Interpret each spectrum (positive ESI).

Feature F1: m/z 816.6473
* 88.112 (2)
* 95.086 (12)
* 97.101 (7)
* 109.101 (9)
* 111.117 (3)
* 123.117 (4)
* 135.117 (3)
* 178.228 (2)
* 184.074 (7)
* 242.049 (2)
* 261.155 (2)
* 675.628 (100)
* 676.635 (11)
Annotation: Main product ions: 676.635 C40H87NO4P+, 675.628 C44H83O4+, 109.101 C8H13+, 97.101 C7H13+, 95.086 C7H11+. Ion formula C46H91NO8P+; adduct and structure open. tR 1126 s. CE 30.

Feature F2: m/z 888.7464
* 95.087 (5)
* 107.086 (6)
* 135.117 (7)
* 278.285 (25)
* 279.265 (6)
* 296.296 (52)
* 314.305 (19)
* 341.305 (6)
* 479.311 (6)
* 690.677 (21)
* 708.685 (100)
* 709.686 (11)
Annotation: Assigned ions: 708.685 C45H90NO4+, 341.305 C21H41O3+, 314.305 C19H40NO2+, 135.117 C10H15+. Ion C51H102NO10+, likely [M+H]+ of C51H101NO10; structure open. tR 1132 s. CE 30.

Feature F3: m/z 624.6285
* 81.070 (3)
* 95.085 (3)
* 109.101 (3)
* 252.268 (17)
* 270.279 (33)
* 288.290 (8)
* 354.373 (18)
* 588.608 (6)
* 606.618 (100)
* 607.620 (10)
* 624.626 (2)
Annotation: Fragments: 606.618 C40H80NO2+, 354.373 C23H48NO+, 270.279 C17H36NO+, 252.268 C17H34N+. Ion C40H82NO3+, likely [M+H]+ of C40H81NO3; structure open. tR 1118 s. CE 30.

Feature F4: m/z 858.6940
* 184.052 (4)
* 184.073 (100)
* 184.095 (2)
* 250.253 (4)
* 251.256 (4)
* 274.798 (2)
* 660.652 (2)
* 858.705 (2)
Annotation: Assigned ions: 250.253 C17H32N+, 184.073 C5H15NO4P+. PC 41:1, C49H96NO8P, [M+H]+; phosphatidylcholine by its class-specific fragments. Only the total of carbons and double bonds is known. tR 1117 s. CE 30.

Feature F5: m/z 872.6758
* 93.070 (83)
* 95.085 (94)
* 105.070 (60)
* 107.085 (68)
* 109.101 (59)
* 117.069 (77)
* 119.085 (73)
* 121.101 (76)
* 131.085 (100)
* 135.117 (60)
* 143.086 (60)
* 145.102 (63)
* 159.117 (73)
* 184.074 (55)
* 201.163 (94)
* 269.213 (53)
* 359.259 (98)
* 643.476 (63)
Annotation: Fragments: 201.163 C15H21+, 131.085 C10H11+, 95.085 C7H11+. Formula only (level 4): ion C56H90NO6+; adduct uncertain. tR 1123 s. CE 30.

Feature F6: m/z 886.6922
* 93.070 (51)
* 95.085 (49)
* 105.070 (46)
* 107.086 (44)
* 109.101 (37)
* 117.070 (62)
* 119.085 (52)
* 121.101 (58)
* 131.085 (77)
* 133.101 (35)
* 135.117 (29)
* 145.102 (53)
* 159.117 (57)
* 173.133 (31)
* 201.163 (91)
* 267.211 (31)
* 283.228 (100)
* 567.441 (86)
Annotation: Fragment formulas: 567.441 C37H59O4+, 201.163 C15H21+, 131.085 C10H11+, 117.070 C9H9+. triacylglycerol; TG 54:11; C57H88O6; [M+NH4]+. tR 1136 s. CE 30.

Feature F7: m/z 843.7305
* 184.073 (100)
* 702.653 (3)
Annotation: [M+H]+ of SM 44:1;O2, C49H99N2O6P (rule-based lipid annotation). Only the total of carbons and double bonds is known. tR 1120 s. CE 30.

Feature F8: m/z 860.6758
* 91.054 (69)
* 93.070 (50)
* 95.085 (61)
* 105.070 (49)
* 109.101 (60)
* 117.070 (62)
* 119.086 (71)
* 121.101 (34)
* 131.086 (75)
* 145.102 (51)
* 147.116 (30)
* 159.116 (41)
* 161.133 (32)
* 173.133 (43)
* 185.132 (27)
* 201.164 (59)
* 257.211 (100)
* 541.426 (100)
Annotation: Ion formula C55H90NO6+; adduct and structure open. tR 1132 s. CE 30.

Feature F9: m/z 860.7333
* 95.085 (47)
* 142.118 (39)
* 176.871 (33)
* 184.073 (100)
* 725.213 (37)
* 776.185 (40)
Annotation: Unknown. tR 1139 s. CE 30.

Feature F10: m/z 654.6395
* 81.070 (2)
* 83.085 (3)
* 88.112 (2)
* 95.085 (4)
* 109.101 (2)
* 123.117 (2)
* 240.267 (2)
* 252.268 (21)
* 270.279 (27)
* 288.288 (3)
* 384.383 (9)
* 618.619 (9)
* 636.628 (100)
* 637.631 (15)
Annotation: Fragments: 636.628 C41H82NO3+, 270.279 C17H36NO+. Ion C41H84NO4+, likely [M+H]+ of C41H83NO4; structure open. Likely class: Sphingolipids. tR 1120 s. CE 30.

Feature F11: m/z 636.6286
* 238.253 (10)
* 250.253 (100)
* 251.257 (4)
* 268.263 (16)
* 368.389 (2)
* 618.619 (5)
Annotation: Fragments: 268.263 C17H34NO+, 250.253 C17H32N+, 238.253 C16H32N+. Ion formula C41H82NO3+; adduct and structure open. tR 1126 s. CE 30.

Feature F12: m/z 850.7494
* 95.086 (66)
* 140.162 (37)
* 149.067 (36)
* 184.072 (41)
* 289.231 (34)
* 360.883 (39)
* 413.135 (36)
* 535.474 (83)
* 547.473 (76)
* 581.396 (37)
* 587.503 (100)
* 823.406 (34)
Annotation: Unassigned. tR 1135 s. CE 30.

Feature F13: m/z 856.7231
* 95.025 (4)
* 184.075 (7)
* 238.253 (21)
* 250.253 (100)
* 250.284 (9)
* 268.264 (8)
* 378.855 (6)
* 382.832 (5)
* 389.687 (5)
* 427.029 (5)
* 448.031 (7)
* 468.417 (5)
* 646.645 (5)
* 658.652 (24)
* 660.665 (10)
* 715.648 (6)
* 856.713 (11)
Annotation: Assigned ions: 660.665 C44H86NO2+, 250.253 C17H32N+, 238.253 C16H32N+. [M+H]+ of HexCer 44:1;O3, C50H97NO9. tR 1118 s. CE 30.

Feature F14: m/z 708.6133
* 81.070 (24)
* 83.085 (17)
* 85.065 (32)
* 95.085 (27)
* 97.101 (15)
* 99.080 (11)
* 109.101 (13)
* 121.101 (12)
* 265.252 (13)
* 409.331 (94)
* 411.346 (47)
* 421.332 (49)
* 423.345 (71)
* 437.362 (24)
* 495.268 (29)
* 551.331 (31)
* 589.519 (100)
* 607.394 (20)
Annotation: Fragment formulas: 589.519 C38H69O4+, 423.345 C26H47O4+, 411.346 C25H47O4+, 409.331 C25H45O4+, 95.085 C7H11+, 85.065 C5H9O+. Level 3: TG 40:2 | C43H78O6 | [M+NH4]+. tR 1118 s. CE 30.

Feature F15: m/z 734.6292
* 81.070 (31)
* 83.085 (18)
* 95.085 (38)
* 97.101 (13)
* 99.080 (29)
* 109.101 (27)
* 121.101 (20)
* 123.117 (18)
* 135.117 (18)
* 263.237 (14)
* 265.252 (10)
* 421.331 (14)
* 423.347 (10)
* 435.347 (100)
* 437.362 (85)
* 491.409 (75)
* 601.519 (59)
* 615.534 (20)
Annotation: Fragments: 491.409 C31H55O4+, 437.362 C27H49O4+, 435.347 C27H47O4+. triacylglycerol; TG 42:3; C45H80O6; [M+NH4]+. Only the total of carbons and double bonds is known. tR 1127 s. CE 30.

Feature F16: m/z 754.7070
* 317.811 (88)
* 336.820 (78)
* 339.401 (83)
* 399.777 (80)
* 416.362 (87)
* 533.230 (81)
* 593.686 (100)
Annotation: No confident match or formula. tR 1136 s. CE 30.

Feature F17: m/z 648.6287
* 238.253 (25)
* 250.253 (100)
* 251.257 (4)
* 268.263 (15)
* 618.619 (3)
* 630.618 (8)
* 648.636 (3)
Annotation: Fragment formulas: 630.618 C42H80NO2+, 268.263 C17H34NO+, 250.253 C17H32N+, 238.253 C16H32N+. Ion formula C42H82NO3+; adduct and structure open. tR 1126 s. CE 30.

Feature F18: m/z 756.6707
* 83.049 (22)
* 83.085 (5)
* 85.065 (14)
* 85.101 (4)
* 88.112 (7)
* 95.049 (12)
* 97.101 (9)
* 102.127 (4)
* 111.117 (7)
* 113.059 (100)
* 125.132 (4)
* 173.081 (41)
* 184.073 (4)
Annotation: Assigned ions: 173.081 C8H13O4+, 113.059 C6H9O2+, 97.101 C7H13+, 95.049 C6H7O+, 85.065 C5H9O+, 83.049 C5H7O+. Best ion formula, uncertain: C45H90NO7+. tR 1117 s. CE 30.

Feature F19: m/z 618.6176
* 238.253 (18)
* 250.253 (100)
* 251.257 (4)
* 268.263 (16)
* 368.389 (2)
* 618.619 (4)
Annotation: Fragment formulas: 268.263 C17H34NO+, 250.253 C17H32N+, 238.253 C16H32N+. Ion formula C41H80NO2+; adduct and structure open. tR 1123 s. CE 30.

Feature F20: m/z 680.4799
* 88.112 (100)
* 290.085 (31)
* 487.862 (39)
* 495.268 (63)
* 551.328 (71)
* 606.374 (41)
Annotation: Ion formula C42H67NO4P+; adduct and structure open. Another ion of the same compound would help confirm this. tR 1121 s. CE 30.

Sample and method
Source: Caenorhabditis elegans
Mass spectrometer: Thermo Orbitrap ID-X Tribrid
Sample metadata: material: whole worms (day 1 adults); method: positive mode lipidomics, C18; genotype: wild type; medium: NGM plates with OP50, 51 mM NaCl; time: day 1 adult; chromatography: Reversed phase; Thermo Accucore Vanquish C18+ UHPLC (100 x 2.1mm, 1.5um)
Data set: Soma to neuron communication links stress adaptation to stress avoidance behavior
